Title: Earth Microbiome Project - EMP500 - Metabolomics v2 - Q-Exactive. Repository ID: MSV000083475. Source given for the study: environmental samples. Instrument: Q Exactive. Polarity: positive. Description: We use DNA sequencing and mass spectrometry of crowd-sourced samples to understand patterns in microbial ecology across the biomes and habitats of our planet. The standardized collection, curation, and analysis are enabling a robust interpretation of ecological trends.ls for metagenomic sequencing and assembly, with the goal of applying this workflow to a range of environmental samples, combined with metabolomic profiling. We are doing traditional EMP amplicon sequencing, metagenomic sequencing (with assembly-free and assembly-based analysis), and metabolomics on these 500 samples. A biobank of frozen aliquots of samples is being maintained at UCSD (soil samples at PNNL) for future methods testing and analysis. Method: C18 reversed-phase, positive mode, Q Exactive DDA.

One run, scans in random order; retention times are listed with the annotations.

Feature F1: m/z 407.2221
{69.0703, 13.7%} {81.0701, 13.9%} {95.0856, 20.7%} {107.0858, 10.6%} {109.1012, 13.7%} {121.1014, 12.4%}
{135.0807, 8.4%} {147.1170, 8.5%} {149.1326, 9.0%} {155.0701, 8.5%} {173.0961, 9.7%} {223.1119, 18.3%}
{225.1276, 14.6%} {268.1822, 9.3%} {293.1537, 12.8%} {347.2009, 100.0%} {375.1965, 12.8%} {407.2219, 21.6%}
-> Ion formula probably C26H31O4+. Retention time: 8.2 min.
Peak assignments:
407.2219: C26H31O4+ (precursor)
375.1965: C25H27O3+ (loss of CH4O)
347.2009: C24H27O2+ (loss of C2H4O2)
293.1537: C20H21O2+
225.1276: C16H17O+
223.1119: C16H15O+
173.0961: C12H13O+
155.0701: C8H11O3+
135.0807: C9H11O+
109.1012: C8H13+
107.0858: C8H11+
95.0856: C7H11+
81.0701: C6H9+
69.0703: C5H9+

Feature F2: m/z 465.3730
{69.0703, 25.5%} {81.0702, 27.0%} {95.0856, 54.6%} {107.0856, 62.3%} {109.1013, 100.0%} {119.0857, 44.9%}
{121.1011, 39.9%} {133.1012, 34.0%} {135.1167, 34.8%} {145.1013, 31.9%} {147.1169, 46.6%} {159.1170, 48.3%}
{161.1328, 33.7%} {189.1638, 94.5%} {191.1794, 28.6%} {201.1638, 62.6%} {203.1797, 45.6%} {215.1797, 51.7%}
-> Composition C32H49O2+; not identified further. Retention time: 8.3 min.
Peak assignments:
215.1797: C16H23+
203.1797: C15H23+
201.1638: C15H21+
191.1794: C14H23+
189.1638: C14H21+
119.0857: C9H11+
109.1013: C8H13+
107.0856: C8H11+
95.0856: C7H11+
81.0702: C6H9+
69.0703: C5H9+

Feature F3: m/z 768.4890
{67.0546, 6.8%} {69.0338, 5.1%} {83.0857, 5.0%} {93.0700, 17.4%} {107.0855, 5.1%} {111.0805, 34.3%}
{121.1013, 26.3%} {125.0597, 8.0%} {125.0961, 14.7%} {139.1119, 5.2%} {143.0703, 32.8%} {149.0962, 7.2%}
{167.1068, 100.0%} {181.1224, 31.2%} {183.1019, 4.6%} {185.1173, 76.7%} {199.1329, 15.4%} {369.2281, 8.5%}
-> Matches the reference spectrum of Monactin. Formula C41H66O12, ion [M+NH4]+, structure CCC1CC2CCC(O2)C(C)C(=O)OC(C)CC2CCC(O2)C(C)C(=O)OC(C)CC2CCC(O2)C(C)C(=O)OC(C)CC2CCC(O2)C(C)C(=O)O1. Retention time: 8.8 min.
Peak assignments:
369.2281: C20H33O6+
199.1329: C11H19O3+
185.1173: C10H17O3+
183.1019: C10H15O3+
181.1224: C11H17O2+
167.1068: C10H15O2+
149.0962: C10H13O+
143.0703: C7H11O3+
125.0961: C8H13O+
125.0597: C7H9O2+
111.0805: C7H11O+
107.0855: C8H11+
93.0700: C7H9+
83.0857: C6H11+
69.0338: C4H5O+
67.0546: C5H7+

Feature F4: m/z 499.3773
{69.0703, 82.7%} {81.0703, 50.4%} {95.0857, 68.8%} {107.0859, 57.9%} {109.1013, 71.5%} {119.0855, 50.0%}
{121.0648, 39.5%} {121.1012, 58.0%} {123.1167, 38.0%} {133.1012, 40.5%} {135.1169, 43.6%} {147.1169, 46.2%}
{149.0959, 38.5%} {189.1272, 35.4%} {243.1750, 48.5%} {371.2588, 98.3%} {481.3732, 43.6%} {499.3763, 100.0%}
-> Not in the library, but it fragments like a known compound (CC(C(O)C=CC(C)(C)O)C1CCC2(C)C3C(=O)C=C4C(CCC(O)C4(C)C)C3(C)CCC12C) offset by +26.0157 = +C2H2. Likely C32H50O4, observed as [M+H]+. Suggests C2H2 more (two carbons and a double bond). The scaffold is a hypothesis. Retention time: 7.6 min.
Peak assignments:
499.3763: C32H51O4+ (precursor)
243.1750: C17H23O+
189.1272: C13H17O+
149.0959: C10H13O+
121.0648: C8H9O+
119.0855: C9H11+
109.1013: C8H13+
107.0859: C8H11+
95.0857: C7H11+
81.0703: C6H9+
69.0703: C5H9+

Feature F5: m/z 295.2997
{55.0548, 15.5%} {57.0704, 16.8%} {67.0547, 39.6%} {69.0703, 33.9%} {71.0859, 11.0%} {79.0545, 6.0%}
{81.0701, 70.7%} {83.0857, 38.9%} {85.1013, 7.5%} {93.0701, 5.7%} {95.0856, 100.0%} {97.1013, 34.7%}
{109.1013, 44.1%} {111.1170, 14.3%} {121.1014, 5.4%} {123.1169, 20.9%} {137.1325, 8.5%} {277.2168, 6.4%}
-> Composition C20H39O+; not identified further. Retention time: 7.6 min.
Peak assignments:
137.1325: C10H17+
111.1170: C8H15+
109.1013: C8H13+
97.1013: C7H13+
95.0856: C7H11+
93.0701: C7H9+
85.1013: C6H13+
83.0857: C6H11+
81.0701: C6H9+
79.0545: C6H7+
71.0859: C5H11+
69.0703: C5H9+
67.0547: C5H7+
57.0704: C4H9+
55.0548: C4H7+

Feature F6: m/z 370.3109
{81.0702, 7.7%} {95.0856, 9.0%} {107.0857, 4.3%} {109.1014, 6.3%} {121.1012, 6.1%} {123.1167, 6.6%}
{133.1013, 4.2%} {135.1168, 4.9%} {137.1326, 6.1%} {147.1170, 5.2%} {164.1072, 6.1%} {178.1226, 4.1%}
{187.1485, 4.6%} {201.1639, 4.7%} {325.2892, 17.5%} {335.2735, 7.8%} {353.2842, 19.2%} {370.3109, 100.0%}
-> Ion C25H40NO+, likely [M+H]+ of C25H39NO; structure open. Retention time: 8.0 min.
Peak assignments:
370.3109: C25H40NO+ (precursor)
353.2842: C25H37O+ (loss of NH3)
335.2735: C25H35+ (loss of H2O + NH3)
325.2892: C24H37+ (loss of CH3NO)
201.1639: C15H21+
178.1226: C11H16NO+
164.1072: C10H14NO+
137.1326: C10H17+
109.1014: C8H13+
107.0857: C8H11+
95.0856: C7H11+
81.0702: C6H9+

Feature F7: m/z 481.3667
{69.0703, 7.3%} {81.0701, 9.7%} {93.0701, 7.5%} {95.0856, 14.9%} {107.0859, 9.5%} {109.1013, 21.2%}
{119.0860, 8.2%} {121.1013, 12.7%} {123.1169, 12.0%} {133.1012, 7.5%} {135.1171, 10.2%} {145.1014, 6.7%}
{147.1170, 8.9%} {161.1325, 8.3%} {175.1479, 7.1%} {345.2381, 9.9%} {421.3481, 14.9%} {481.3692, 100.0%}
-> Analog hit: methyl betulonate | C=C(C)C1CCC2(C(=O)OC)CCC3(C)C(CCC4C5(C)CCC(=O)C(C)(C)C5CCC43C)C12 | [M+H-H2O]+ | delta +30.0106 | +CH2O. That gives C32H49O3+. The formula is firmer than the structure. Retention time: 7.9 min.
Peak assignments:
481.3692: C32H49O3+ (precursor)
421.3481: C30H45O+ (loss of C2H4O2)
119.0860: C9H11+
109.1013: C8H13+
107.0859: C8H11+
95.0856: C7H11+
93.0701: C7H9+
81.0701: C6H9+
69.0703: C5H9+

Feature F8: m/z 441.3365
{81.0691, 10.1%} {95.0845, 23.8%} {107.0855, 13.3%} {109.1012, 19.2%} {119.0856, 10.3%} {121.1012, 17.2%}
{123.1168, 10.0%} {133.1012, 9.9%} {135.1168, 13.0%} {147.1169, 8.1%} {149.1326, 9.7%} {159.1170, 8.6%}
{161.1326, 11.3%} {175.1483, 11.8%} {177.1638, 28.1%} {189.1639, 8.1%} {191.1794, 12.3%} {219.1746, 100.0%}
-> Level 3: related to the [M+H-H2O]+ ion of Beta-Boswellic acid, CC1CCC2(C)CCC3(C)C(=CCC4C5(C)CCC(O)C(C)(C(=O)O)C5CCC43C)C2C1C, with +O -CH2 (+1.9793 Da). Ion formula C29H45O3+. Treat the relationship as a lead only. Retention time: 8.2 min.
Peak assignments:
219.1746: C15H23O+
191.1794: C14H23+
189.1639: C14H21+
177.1638: C13H21+
119.0856: C9H11+
109.1012: C8H13+
107.0855: C8H11+
81.0691: C6H9+

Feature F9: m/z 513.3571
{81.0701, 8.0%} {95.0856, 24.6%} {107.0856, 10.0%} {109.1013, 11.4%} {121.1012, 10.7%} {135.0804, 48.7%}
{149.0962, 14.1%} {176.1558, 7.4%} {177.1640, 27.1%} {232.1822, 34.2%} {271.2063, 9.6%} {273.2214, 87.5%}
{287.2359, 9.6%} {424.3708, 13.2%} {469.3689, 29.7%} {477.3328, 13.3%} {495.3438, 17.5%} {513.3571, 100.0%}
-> The ion is best explained as C32H49O5+. Retention time: 8.3 min.
Peak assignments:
513.3571: C32H49O5+ (precursor)
469.3689: C31H49O3+ (loss of CO2)
424.3708: C30H48O+•
273.2214: C19H29O+
271.2063: C19H27O+
232.1822: C16H24O+•
177.1640: C13H21+
149.0962: C10H13O+
135.0804: C9H11O+
109.1013: C8H13+
107.0856: C8H11+
95.0856: C7H11+
81.0701: C6H9+

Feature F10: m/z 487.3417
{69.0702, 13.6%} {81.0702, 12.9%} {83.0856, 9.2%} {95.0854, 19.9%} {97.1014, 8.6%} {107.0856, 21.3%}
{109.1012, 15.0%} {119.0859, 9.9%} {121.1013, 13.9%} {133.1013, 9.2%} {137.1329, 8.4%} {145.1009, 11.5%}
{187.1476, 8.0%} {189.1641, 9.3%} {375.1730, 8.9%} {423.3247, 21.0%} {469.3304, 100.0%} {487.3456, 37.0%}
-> Composition C30H47O5+; not identified further. Retention time: 7.6 min.
Peak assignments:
487.3456: C30H47O5+ (precursor)
469.3304: C30H45O4+ (loss of H2O)
423.3247: C29H43O2+ (loss of CH2O2 + H2O)
189.1641: C14H21+
137.1329: C10H17+
119.0859: C9H11+
109.1012: C8H13+
107.0856: C8H11+
97.1014: C7H13+
95.0854: C7H11+
83.0856: C6H11+
81.0702: C6H9+
69.0702: C5H9+

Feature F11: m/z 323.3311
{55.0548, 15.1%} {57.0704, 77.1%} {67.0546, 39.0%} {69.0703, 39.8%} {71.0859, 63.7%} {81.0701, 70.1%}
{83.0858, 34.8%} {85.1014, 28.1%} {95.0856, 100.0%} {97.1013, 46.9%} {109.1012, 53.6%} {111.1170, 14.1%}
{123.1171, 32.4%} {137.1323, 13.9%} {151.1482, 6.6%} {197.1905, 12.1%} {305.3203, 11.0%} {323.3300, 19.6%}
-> Composition C22H43O+; not identified further. Retention time: 8.8 min.
Peak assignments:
323.3300: C22H43O+ (precursor)
305.3203: C22H41+ (loss of H2O)
197.1905: C13H25O+
151.1482: C11H19+
137.1323: C10H17+
111.1170: C8H15+
109.1012: C8H13+
97.1013: C7H13+
95.0856: C7H11+
85.1014: C6H13+
83.0858: C6H11+
81.0701: C6H9+
71.0859: C5H11+
69.0703: C5H9+
67.0546: C5H7+
57.0704: C4H9+
55.0548: C4H7+

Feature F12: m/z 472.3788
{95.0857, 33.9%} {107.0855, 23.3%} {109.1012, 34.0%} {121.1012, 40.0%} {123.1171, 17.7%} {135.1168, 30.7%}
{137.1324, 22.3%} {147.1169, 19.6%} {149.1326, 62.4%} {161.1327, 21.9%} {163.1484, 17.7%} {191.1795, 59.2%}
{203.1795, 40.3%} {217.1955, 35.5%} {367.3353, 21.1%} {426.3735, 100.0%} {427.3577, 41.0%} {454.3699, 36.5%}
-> Ion C30H50NO3+, likely [M+H]+ of C30H49NO3; structure open. Retention time: 8.1 min.
Peak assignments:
427.3577: C29H47O2+ (loss of CH3NO)
426.3735: C29H48NO+ (loss of CH2O2)
367.3353: C27H43+
217.1955: C16H25+
203.1795: C15H23+
191.1795: C14H23+
163.1484: C12H19+
137.1324: C10H17+
109.1012: C8H13+
107.0855: C8H11+
95.0857: C7H11+

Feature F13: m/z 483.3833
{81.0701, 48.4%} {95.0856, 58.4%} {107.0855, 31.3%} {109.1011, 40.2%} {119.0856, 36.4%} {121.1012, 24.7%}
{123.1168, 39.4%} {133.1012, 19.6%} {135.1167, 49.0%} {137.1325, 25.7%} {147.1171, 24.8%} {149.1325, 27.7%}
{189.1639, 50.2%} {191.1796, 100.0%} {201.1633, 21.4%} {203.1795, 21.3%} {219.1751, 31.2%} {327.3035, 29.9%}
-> Ion C32H51O3+, likely [M+H]+ of C32H50O3; structure open. Retention time: 8.7 min.
Peak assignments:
219.1751: C15H23O+
203.1795: C15H23+
201.1633: C15H21+
191.1796: C14H23+
189.1639: C14H21+
137.1325: C10H17+
119.0856: C9H11+
109.1011: C8H13+
107.0855: C8H11+
95.0856: C7H11+
81.0701: C6H9+

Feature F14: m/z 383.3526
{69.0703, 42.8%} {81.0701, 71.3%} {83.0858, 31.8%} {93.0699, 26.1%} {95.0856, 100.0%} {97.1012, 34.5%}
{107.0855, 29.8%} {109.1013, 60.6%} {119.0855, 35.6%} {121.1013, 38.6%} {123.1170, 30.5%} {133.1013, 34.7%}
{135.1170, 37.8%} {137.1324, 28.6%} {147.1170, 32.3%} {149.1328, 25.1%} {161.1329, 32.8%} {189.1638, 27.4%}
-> Composition C24H47O3+; not identified further. Likely class: Fatty Acyls. Retention time: 8.3 min.
Peak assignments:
189.1638: C14H21+
137.1324: C10H17+
119.0855: C9H11+
109.1013: C8H13+
107.0855: C8H11+
97.1012: C7H13+
95.0856: C7H11+
93.0699: C7H9+
83.0858: C6H11+
81.0701: C6H9+
69.0703: C5H9+

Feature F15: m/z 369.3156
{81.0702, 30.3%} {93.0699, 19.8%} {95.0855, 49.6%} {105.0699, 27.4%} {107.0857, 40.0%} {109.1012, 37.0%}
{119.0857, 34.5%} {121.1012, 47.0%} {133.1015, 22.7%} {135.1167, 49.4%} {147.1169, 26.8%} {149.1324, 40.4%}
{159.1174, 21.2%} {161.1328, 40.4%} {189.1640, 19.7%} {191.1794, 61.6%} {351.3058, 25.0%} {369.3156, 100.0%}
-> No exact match. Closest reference: Allobetulin, CC1(C)CCC23CCC4(C)C(CCC5C6(C)CCC(O)C(C)(C)C6CCC54C)C2C1OC3 ([M+H-H2O]+ 425.3778), shifted by -56.0626 (-C4H8). Ion formula C26H41O+. The formula is firmer than the structure. Retention time: 8.6 min.
Peak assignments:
369.3156: C26H41O+ (precursor)
351.3058: C26H39+ (loss of H2O)
191.1794: C14H23+
189.1640: C14H21+
119.0857: C9H11+
109.1012: C8H13+
107.0857: C8H11+
105.0699: C8H9+
95.0855: C7H11+
93.0699: C7H9+
81.0702: C6H9+

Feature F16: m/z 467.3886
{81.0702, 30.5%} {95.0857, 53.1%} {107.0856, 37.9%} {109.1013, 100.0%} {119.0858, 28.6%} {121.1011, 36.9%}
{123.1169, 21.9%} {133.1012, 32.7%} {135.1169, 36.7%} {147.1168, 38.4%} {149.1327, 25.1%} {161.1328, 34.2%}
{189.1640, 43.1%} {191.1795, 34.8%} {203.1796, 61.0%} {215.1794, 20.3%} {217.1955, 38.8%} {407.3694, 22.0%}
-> Composition C32H51O2+; not identified further. Retention time: 8.0 min.
Peak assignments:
217.1955: C16H25+
215.1794: C16H23+
203.1796: C15H23+
191.1795: C14H23+
189.1640: C14H21+
119.0858: C9H11+
109.1013: C8H13+
107.0856: C8H11+
95.0857: C7H11+
81.0702: C6H9+

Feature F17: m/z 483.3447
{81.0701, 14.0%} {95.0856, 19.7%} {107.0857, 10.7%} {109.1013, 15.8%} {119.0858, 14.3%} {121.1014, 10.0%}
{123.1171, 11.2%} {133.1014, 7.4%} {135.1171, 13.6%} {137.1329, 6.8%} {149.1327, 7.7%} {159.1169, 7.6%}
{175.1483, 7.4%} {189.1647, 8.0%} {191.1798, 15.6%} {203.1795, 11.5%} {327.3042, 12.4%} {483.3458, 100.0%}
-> Composition C29H48NaO4+; not identified further. Another ion of the same compound would help confirm this. Retention time: 9.0 min.
Peak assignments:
483.3458: C29H48NaO4+ (precursor)
327.3042: C24H39+
203.1795: C15H23+
191.1798: C14H23+
189.1647: C14H21+
137.1329: C10H17+
119.0858: C9H11+
109.1013: C8H13+
107.0857: C8H11+
95.0856: C7H11+
81.0701: C6H9+

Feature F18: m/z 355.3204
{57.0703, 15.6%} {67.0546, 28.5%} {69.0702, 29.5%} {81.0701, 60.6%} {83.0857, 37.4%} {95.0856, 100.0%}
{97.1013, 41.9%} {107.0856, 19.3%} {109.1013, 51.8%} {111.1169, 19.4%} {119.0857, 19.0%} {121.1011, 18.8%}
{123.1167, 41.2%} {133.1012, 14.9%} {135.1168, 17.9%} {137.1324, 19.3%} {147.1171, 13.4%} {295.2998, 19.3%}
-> Composition C22H43O3+; not identified further. Retention time: 7.6 min.
Peak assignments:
295.2998: C20H39O+ (loss of C2H4O2)
137.1324: C10H17+
119.0857: C9H11+
111.1169: C8H15+
109.1013: C8H13+
107.0856: C8H11+
97.1013: C7H13+
95.0856: C7H11+
83.0857: C6H11+
81.0701: C6H9+
69.0702: C5H9+
67.0546: C5H7+
57.0703: C4H9+

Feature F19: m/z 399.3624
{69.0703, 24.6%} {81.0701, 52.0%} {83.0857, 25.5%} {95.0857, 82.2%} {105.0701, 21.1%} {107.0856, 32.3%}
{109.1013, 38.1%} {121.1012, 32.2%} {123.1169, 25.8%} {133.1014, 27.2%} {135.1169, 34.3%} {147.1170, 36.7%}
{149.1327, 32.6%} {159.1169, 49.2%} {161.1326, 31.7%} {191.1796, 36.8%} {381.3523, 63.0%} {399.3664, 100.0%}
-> Level 3: related to the [M+H-H2O]+ ion of 7alpha-Hydroxycholesterol, CC(C)CCCC(C)C1CCC2C3C(O)C=C4CC(O)CCC4(C)C3CCC12C, with +CH2 (+14.0157 Da). Ion formula C28H47O+. Likely change: one more CH2 (methylated form or homolog). The scaffold is a hypothesis. Retention time: 8.3 min.
Peak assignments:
399.3664: C28H47O+ (precursor)
381.3523: C28H45+ (loss of H2O)
109.1013: C8H13+
107.0856: C8H11+
105.0701: C8H9+
95.0857: C7H11+
83.0857: C6H11+
81.0701: C6H9+
69.0703: C5H9+

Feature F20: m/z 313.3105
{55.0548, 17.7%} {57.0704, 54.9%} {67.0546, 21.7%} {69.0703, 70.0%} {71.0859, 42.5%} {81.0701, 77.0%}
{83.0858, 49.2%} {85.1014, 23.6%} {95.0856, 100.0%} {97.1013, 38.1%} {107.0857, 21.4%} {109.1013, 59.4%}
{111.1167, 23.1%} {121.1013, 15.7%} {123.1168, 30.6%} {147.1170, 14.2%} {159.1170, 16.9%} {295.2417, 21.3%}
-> Ion C20H41O2+, likely [M+H]+ of C20H40O2; structure open. Retention time: 7.6 min.
Ranked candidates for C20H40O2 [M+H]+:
eicosanoate, CCCCCCCCCCCCCCCCCCCC(=O)O (11%)
[3-methyl-3-(4,8,12-trimethyltridecyl)oxiran-2-yl]methanol, CC(C)CCCC(C)CCCC(C)CCCC1(C)OC1CO (6%)
3,7,11,15-tetramethylhexadec-2-ene-1,2-diol, CC(CCCC(C)CCCC(C)CCCC(C)C)=C(O)CO (4%)
1-hydroxyicosan-3-one, CCCCCCCCCCCCCCCCCC(=O)CCO (3%)
something else (76%)
Peak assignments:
111.1167: C8H15+
109.1013: C8H13+
107.0857: C8H11+
97.1013: C7H13+
95.0856: C7H11+
85.1014: C6H13+
83.0858: C6H11+
81.0701: C6H9+
71.0859: C5H11+
69.0703: C5H9+
67.0546: C5H7+
57.0704: C4H9+
55.0548: C4H7+
